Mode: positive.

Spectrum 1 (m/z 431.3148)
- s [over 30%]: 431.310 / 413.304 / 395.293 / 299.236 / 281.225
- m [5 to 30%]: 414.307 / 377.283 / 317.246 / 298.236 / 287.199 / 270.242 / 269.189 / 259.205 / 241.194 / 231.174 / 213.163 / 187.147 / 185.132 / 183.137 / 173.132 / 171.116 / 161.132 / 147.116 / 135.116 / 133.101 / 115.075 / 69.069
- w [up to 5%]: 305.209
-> Tentative: Hecogenin (C27H42O4, [M+H]+), C1(O)CCC2(C)C(CCC3C2CC(=O)C2(C)C3CC3OC4(CCC(C)CO4)C(C)C32)C1, or a close isomer. It comes off at 7.2 min.
Peak formulas, by exact mass: 431.310 = C27H43O4+ (precursor) | 413.304 = C27H41O3+ (loss of H2O) | 395.293 = C27H39O2+ (loss of 2 H2O) | 317.246 = C21H33O2+ | 299.236 = C21H31O+ | 281.225 = C21H29+ | 187.147 = C14H19+ | 173.132 = C13H17+ | 147.116 = C11H15+ | 69.069 = C5H9+

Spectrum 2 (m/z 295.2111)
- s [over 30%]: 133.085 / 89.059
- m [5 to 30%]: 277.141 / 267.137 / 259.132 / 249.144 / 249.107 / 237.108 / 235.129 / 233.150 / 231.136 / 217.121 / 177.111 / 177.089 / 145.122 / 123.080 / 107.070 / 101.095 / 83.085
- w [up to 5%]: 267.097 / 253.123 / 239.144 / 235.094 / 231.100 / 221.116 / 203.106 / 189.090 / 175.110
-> Ion C14H31O6+, likely [M+H]+ of C14H30O6; structure open. It comes off at 5.3 min.
Candidates for C14H30O6 [M+H]+, with the chance of each: 0.49 2-[2-[2-[2-(2-butoxyethoxy)ethoxy]ethoxy]ethoxy]ethanol, CCCCOCCOCCOCCOCCOCCO | 0.51 other
Peak formulas, by exact mass: 177.111 = C8H17O4+ | 145.122 = C8H17O2+ | 133.085 = C6H13O3+ | 123.080 = C8H11O+ | 107.070 = C4H11O3+ | 101.095 = C6H13O+ | 89.059 = C4H9O2+ | 83.085 = C6H11+

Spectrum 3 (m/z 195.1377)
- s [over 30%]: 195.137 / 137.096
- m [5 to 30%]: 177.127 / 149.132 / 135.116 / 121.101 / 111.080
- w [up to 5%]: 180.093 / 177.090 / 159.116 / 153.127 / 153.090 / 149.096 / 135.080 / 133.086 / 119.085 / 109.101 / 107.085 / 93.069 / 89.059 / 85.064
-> Ion formula C12H19O2+; adduct and structure open. It comes off at 6.0 min.
Peak formulas, by exact mass: 195.137 = C12H19O2+ (precursor) | 177.127 = C12H17O+ (loss of H2O) | 159.116 = C12H15+ (loss of 2 H2O) | 153.090 = C9H13O2+ (loss of C3H6) | 149.132 = C11H17+ (loss of CH2O2) | 137.096 = C9H13O+ (loss of C3H6O) | 135.116 = C10H15+ (loss of C2H4O2) | 121.101 = C9H13+ (loss of C3H6O2) | 111.080 = C7H11O+ (loss of C5H8O) | 85.064 = C5H9O+

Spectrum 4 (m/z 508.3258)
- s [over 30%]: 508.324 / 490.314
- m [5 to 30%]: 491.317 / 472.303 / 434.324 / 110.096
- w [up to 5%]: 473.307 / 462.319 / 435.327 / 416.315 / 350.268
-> Ion C28H46NO7+, likely [M+H]+ of C28H45NO7; structure open. It comes off at 5.4 min.
Peak formulas, by exact mass: 508.324 = C28H46NO7+ (precursor) | 490.314 = C28H44NO6+ (loss of H2O) | 472.303 = C28H42NO5+ (loss of 2 H2O) | 434.324 = C26H44NO4+ (loss of C2H2O3) | 110.096 = C7H12N+

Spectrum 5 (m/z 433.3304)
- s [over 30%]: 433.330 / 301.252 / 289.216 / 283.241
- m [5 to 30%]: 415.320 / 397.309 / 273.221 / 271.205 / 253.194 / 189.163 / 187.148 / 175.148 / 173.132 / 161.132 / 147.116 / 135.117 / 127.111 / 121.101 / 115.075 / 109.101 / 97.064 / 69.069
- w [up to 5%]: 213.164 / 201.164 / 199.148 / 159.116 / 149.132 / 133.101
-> Ion formula C27H45O4+; adduct and structure open. It comes off at 6.8 min.
Peak formulas, by exact mass: 433.330 = C27H45O4+ (precursor) | 415.320 = C27H43O3+ (loss of H2O) | 397.309 = C27H41O2+ (loss of 2 H2O) | 301.252 = C21H33O+ | 289.216 = C19H29O2+ | 283.241 = C21H31+ | 271.205 = C19H27O+ | 213.164 = C16H21+ | 199.148 = C15H19+ | 189.163 = C14H21+ | 187.148 = C14H19+ | 175.148 = C13H19+ | 173.132 = C13H17+ | 161.132 = C12H17+ | 159.116 = C12H15+ | 149.132 = C11H17+ | 147.116 = C11H15+ | 135.117 = C10H15+ | 127.111 = C8H15O+ | 121.101 = C9H13+ | 115.075 = C6H11O2+ | 109.101 = C8H13+ | 97.064 = C6H9O+ | 69.069 = C5H9+

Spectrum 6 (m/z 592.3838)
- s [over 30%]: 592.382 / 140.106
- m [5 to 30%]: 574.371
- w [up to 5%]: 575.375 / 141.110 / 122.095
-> Ion formula C33H54NO8+; adduct and structure open. It comes off at 5.2 min.
Peak formulas, by exact mass: 592.382 = C33H54NO8+ (precursor) | 574.371 = C33H52NO7+ (loss of H2O) | 140.106 = C8H14NO+

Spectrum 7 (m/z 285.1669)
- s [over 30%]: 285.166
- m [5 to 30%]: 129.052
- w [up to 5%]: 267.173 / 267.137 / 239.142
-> Ion C13H26NaO5+, likely [M+Na]+ of C13H26O5; structure open. It comes off at 6.5 min.
Peak formulas, by exact mass: 285.166 = C13H26NaO5+ (precursor) | 129.052 = C4H10NaO3+

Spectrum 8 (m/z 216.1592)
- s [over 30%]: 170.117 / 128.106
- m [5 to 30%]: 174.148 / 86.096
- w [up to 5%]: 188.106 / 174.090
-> Ethyl 3-(N-butylacetamido)propionate, CCCCN(CCC(=O)OCC)C(C)=O; C11H21NO3, [M+H]+. No standard was run. It comes off at 6.1 min.
Candidates for C11H21NO3 [M+H]+, with the chance of each: 0.95 Ethyl 3-(N-butylacetamido)propionate, CCCCN(CCC(=O)OCC)C(C)=O | 0.05 other
Peak formulas, by exact mass: 174.148 = C9H20NO2+ (loss of C2H2O) | 170.117 = C9H16NO2+ (loss of C2H6O) | 128.106 = C7H14NO+ (loss of C4H8O2) | 86.096 = C5H12N+

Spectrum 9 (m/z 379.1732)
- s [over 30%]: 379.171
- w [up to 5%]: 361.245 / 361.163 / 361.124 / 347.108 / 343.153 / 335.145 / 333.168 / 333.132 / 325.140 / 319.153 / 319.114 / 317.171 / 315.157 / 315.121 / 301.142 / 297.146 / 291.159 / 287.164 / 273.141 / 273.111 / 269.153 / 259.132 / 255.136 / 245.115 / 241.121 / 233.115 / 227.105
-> Ion C20H27O7+, likely [M+H]+ of C20H26O7; structure open. It comes off at 5.1 min.
Peak formulas, by exact mass: 379.171 = C20H27O7+ (precursor) | 361.163 = C20H25O6+ (loss of H2O) | 343.153 = C20H23O5+ (loss of 2 H2O) | 333.168 = C19H25O5+ (loss of CH2O2) | 333.132 = C18H21O6+ (loss of C2H6O) | 319.153 = C18H23O5+ (loss of C2H4O2) | 315.157 = C19H23O4+ (loss of CH2O2 + H2O) | 315.121 = C18H19O5+ (loss of C2H8O2) | 301.142 = C18H21O4+ (loss of C2H6O3) | 287.164 = C18H23O3+ (loss of C2H4O4) | 273.111 = C16H17O4+ | 269.153 = C18H21O2+ | 259.132 = C16H19O3+ | 255.136 = C17H19O2+ | 245.115 = C15H17O3+ | 241.121 = C16H17O2+ | 227.105 = C15H15O2+

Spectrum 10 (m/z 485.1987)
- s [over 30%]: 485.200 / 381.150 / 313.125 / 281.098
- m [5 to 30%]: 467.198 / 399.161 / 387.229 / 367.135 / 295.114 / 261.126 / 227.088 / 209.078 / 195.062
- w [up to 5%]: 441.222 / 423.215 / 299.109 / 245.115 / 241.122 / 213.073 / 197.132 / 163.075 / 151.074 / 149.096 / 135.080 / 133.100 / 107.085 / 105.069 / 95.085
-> Ion C21H34NaO11+, likely [M+Na]+ of C21H34O11; structure open. It comes off at 6.9 min.
Candidates for C21H34O11 [M+Na]+, with the chance of each: 0.20 COC(=O)CC(C)OC(=O)CC(C)OC(=O)CC(C)OC(=O)CC(C)OC(=O)CC(C)O (in silico) | 0.80 other
Peak formulas, by exact mass: 485.200 = C21H34NaO11+ (precursor) | 399.161 = C17H28NaO9+ (loss of C4H6O2) | 381.150 = C17H26NaO8+ | 367.135 = C16H24NaO8+ | 313.125 = C13H22NaO7+ | 299.109 = C12H20NaO7+ | 295.114 = C13H20NaO6+ | 281.098 = C12H18NaO6+ | 261.126 = C19H17O+ | 227.088 = C9H16NaO5+ | 213.073 = C8H14NaO5+ | 209.078 = C9H14NaO4+ | 197.132 = C15H17+ | 195.062 = C8H12NaO4+ | 163.075 = C10H11O2+ | 151.074 = C9H11O2+ | 135.080 = C9H11O+ | 133.100 = C10H13+ | 107.085 = C8H11+ | 105.069 = C8H9+ | 95.085 = C7H11+

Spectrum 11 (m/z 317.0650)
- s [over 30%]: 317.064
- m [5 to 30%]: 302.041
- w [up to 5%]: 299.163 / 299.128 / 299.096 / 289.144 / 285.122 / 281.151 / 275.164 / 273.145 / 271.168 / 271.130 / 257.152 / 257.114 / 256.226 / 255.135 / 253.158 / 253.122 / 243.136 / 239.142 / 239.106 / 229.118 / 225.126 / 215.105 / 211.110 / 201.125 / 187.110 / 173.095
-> Ion formula C16H13O7+; adduct and structure open. It comes off at 5.6 min.
Peak formulas, by exact mass: 317.064 = C16H13O7+ (precursor) | 302.041 = C15H10O7+•

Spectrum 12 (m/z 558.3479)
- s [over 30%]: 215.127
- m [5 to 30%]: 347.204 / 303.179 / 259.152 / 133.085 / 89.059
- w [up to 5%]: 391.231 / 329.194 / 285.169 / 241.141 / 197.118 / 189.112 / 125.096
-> Ion C25H52NO12+, likely [M+NH4]+ of C25H48O12; structure open. It comes off at 5.9 min.
Candidates for C25H48O12 [M+NH4]+, with the chance of each: 0.13 O=C(O)CCCCCCCC(=O)OCCOCCOCCOCCOCCOCCOCCOCCO (in silico) | 0.09 O=C(CCCCCCCC(=O)OCCOCCOCCOCCO)OCCOCCOCCOCCO (in silico) | 0.78 other
Peak formulas, by exact mass: 303.179 = C15H27O6+ | 259.152 = C13H23O5+ | 215.127 = C11H19O4+ | 133.085 = C6H13O3+ | 89.059 = C4H9O2+

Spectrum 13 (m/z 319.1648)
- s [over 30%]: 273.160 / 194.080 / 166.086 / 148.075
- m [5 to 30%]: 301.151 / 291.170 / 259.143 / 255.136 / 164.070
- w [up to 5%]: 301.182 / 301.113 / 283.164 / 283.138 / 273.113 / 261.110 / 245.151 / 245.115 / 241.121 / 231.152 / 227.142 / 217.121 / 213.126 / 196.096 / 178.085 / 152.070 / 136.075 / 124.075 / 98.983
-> Ion C17H23N2O4+, likely [M+H]+ of C17H22N2O4; structure open. It comes off at 5.2 min.
Peak formulas, by exact mass: 259.143 = C15H19N2O2+ (loss of C2H4O2) | 194.080 = C10H12NO3+ | 166.086 = C9H12NO2+ | 164.070 = C9H10NO2+ | 148.075 = C9H10NO+

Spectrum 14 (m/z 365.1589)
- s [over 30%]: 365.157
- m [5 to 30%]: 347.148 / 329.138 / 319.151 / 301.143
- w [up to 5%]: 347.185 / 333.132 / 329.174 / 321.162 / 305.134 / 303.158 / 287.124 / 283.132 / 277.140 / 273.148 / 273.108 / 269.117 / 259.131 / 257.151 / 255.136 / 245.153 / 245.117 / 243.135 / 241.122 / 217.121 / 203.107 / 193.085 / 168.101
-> Ion C19H25O7+, likely [M+H]+ of C19H24O7; structure open. It comes off at 5.1 min.
Peak formulas, by exact mass: 365.157 = C19H25O7+ (precursor) | 347.148 = C19H23O6+ (loss of H2O) | 333.132 = C18H21O6+ (loss of CH4O) | 329.138 = C19H21O5+ (loss of 2 H2O) | 303.158 = C18H23O4+ (loss of CH2O3) | 283.132 = C18H19O3+ (loss of CH6O4) | 273.148 = C17H21O3+ (loss of C2H4O4) | 269.117 = C17H17O3+ (loss of C2H8O4) | 259.131 = C16H19O3+ | 257.151 = C17H21O2+ | 255.136 = C17H19O2+ | 245.153 = C16H21O2+ | 245.117 = C15H17O3+ | 217.121 = C14H17O2+ | 203.107 = C13H15O2+ | 193.085 = C11H13O3+

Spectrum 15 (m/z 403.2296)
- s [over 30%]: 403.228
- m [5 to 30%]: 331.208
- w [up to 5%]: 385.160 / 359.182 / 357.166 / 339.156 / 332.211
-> Ion C18H36NaO8+, likely [M+Na]+ of C18H36O8; structure open. It comes off at 5.8 min.
Candidates for C18H36O8 [M+Na]+, with the chance of each: 0.27 CCC(C)COCCOCCOCCOCCOCCOCCC(=O)O | 0.22 CCCCCOCCOCCOCCOCCOCCOCCC(=O)O | 0.05 CC(O)COC(C)COC(C)COC(C)COC(C)COCCC(=O)O | 0.46 other
Peak formulas, by exact mass: 403.228 = C18H36NaO8+ (precursor) | 331.208 = C15H32NaO6+ (loss of C3H4O2)

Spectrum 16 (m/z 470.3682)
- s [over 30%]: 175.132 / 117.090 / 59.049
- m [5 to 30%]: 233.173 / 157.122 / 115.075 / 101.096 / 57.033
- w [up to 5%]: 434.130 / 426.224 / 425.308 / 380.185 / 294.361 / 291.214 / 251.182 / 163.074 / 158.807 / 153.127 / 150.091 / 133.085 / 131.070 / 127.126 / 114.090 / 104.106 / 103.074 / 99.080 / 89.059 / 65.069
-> Ion C23H52NO8+, likely [M+NH4]+ of C23H48O8; structure open. It comes off at 6.6 min.
Candidates for C23H48O8 [M+NH4]+, with the chance of each: 0.19 CCOCC(C)OCC(C)OCC(C)OCC(C)OCC(C)OCC(C)OCC(C)O | 0.18 CCOC(C)COC(C)COC(C)COC(C)COC(C)COC(C)COC(C)CO | 0.63 other
Peak formulas, by exact mass: 233.173 = C12H25O4+ | 175.132 = C9H19O3+ | 157.122 = C9H17O2+ | 133.085 = C6H13O3+ | 117.090 = C6H13O2+ | 115.075 = C6H11O2+ | 101.096 = C6H13O+ | 99.080 = C6H11O+ | 59.049 = C3H7O+ | 57.033 = C3H5O+

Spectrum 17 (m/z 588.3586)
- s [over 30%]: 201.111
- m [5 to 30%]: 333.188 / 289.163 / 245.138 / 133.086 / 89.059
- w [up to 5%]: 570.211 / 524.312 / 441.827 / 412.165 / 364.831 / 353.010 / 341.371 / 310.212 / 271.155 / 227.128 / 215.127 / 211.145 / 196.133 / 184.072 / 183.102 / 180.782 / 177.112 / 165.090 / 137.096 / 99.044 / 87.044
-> Ion C26H54NO13+, likely [M+NH4]+ of C26H50O13; structure open. It comes off at 5.5 min.
Candidates for C26H50O13 [M+NH4]+, with the chance of each: 0.19 O=C(CCCCCCC(=O)OCCOCCOCCOCCOCCO)OCCOCCOCCOCCO (in silico) | 0.81 other
Peak formulas, by exact mass: 289.163 = C14H25O6+ | 245.138 = C12H21O5+ | 227.128 = C12H19O4+ | 201.111 = C10H17O4+ | 133.086 = C6H13O3+ | 89.059 = C4H9O2+

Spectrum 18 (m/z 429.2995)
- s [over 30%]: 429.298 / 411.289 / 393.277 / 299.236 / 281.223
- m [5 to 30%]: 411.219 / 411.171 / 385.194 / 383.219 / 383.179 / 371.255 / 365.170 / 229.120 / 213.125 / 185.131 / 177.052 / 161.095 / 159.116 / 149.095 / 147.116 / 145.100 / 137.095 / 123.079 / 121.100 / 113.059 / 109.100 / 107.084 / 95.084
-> Ion formula C27H41O4+; adduct and structure open. It comes off at 7.1 min.
Peak formulas, by exact mass: 429.298 = C27H41O4+ (precursor) | 411.289 = C27H39O3+ (loss of H2O) | 393.277 = C27H37O2+ (loss of 2 H2O) | 371.255 = C24H35O3+ (loss of C3H6O) | 299.236 = C21H31O+ | 185.131 = C14H17+ | 161.095 = C11H13O+ | 159.116 = C12H15+ | 149.095 = C10H13O+ | 147.116 = C11H15+ | 145.100 = C11H13+ | 137.095 = C9H13O+ | 123.079 = C8H11O+ | 121.100 = C9H13+ | 113.059 = C6H9O2+ | 109.100 = C8H13+ | 107.084 = C8H11+ | 95.084 = C7H11+

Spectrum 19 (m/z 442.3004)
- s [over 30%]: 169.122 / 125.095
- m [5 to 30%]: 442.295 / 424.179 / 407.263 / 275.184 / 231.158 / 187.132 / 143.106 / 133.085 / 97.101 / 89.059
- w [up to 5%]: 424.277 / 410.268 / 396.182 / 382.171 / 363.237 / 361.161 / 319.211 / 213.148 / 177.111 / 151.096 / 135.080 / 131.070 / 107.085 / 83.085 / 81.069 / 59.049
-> Ion C20H44NO9+, likely [M+NH4]+ of C20H40O9; structure open. It comes off at 5.5 min.
Peak formulas, by exact mass: 442.295 = C20H44NO9+ (precursor) | 407.263 = C20H39O8+ (loss of H2O + NH3) | 231.158 = C12H23O4+ | 187.132 = C10H19O3+ | 177.111 = C8H17O4+ | 169.122 = C10H17O2+ | 143.106 = C8H15O2+ | 133.085 = C6H13O3+ | 131.070 = C6H11O3+ | 125.095 = C8H13O+ | 97.101 = C7H13+ | 89.059 = C4H9O2+

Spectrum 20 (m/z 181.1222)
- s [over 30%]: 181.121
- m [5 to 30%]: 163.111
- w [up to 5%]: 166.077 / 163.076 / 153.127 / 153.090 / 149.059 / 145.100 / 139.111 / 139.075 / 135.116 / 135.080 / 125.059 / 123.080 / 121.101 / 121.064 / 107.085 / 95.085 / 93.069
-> Ion formula C11H17O2+; adduct and structure open. It comes off at 6.9 min.
Candidates for C11H16O2 [M+H]+, with the chance of each: 0.26 Dihydroactinidiolide, CC1(C)CCCC2(C)OC(=O)C=C12 | 0.03 4,4-dimethyl-2-(2-oxopropyl)cyclohex-2-en-1-one, CC(=O)CC1=CC(C)(C)CCC1=O | 0.71 other
Peak formulas, by exact mass: 181.121 = C11H17O2+ (precursor) | 163.111 = C11H15O+ (loss of H2O) | 153.127 = C10H17O+ (loss of CO) | 153.090 = C9H13O2+ (loss of C2H4) | 145.100 = C11H13+ (loss of 2 H2O) | 139.111 = C9H15O+ (loss of C2H2O) | 139.075 = C8H11O2+ (loss of C3H6) | 135.116 = C10H15+ (loss of CH2O2) | 135.080 = C9H11O+ (loss of C2H6O) | 125.059 = C7H9O2+ (loss of C4H8) | 123.080 = C8H11O+ (loss of C3H6O) | 121.101 = C9H13+ (loss of C2H4O2) | 121.064 = C8H9O+ (loss of C3H8O) | 107.085 = C8H11+ (loss of C3H6O2) | 95.085 = C7H11+ (loss of C4H6O2) | 93.069 = C7H9+ (loss of C4H8O2)

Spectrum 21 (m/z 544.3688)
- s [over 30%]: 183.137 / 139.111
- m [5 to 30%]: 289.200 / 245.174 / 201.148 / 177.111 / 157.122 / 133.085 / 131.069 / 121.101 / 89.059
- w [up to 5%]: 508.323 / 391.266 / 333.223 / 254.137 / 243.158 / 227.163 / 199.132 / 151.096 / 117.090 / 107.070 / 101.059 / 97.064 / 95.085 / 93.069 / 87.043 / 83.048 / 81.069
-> Ion C25H54NO11+, likely [M+NH4]+ of C25H50O11; structure open. It comes off at 6.3 min.
Peak formulas, by exact mass: 289.200 = C15H29O5+ | 245.174 = C13H25O4+ | 201.148 = C11H21O3+ | 199.132 = C11H19O3+ | 183.137 = C11H19O2+ | 177.111 = C8H17O4+ | 157.122 = C9H17O2+ | 139.111 = C9H15O+ | 133.085 = C6H13O3+ | 131.069 = C6H11O3+ | 121.101 = C9H13+ | 89.059 = C4H9O2+

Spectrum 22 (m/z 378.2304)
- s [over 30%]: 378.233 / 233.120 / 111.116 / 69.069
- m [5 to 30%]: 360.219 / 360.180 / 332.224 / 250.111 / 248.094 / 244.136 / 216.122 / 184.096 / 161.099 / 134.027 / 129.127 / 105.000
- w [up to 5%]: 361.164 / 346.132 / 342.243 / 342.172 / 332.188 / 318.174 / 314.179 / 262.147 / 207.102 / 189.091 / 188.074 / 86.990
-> Ion C18H36NO5S+, likely [M+H]+ of C18H35NO5S; structure open. It comes off at 6.1 min.
Peak formulas, by exact mass: 378.233 = C18H36NO5S+ (precursor) | 360.219 = C18H34NO4S+ (loss of H2O) | 332.224 = C17H34NO3S+ (loss of CH2O2) | 248.094 = C10H18NO4S+ | 244.136 = C12H22NO2S+ | 233.120 = C11H21O3S+ | 216.122 = C10H18NO4+ | 184.096 = C9H14NO3+ | 161.099 = C8H17OS+ | 134.027 = C4H8NO2S+ | 129.127 = C8H17O+ | 111.116 = C8H15+ | 105.000 = C3H5O2S+ | 86.990 = C3H3OS+ | 69.069 = C5H9+

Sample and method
Source given for the study: environmental samples
Acquired on: LTQ Orbitrap Elite
Study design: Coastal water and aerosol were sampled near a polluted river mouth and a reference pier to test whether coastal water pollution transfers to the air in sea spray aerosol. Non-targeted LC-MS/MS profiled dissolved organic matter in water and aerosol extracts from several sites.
Setting: surf zone
Method: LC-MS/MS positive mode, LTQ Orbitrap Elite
Material: seawater or river water
Extract: PPL solid-phase extraction
Latitude and longitude as deposited: 32.54 N, 117.13 W
Site: Border Field
Dataset: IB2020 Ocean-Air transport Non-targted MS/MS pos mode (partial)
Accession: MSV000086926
